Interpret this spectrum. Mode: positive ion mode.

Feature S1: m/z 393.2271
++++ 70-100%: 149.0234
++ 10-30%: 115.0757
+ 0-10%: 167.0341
The ion is C22H33O6+. It comes off at 366 s.
Annotated peaks: 167.0341: C8H7O4+ | 149.0234: C8H5O3+ | 115.0757: C6H11O2+

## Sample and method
Acquired on: Q Exactive
This injection: method: basic mobile phase; run type: blank
Data set: 2D-DOM I
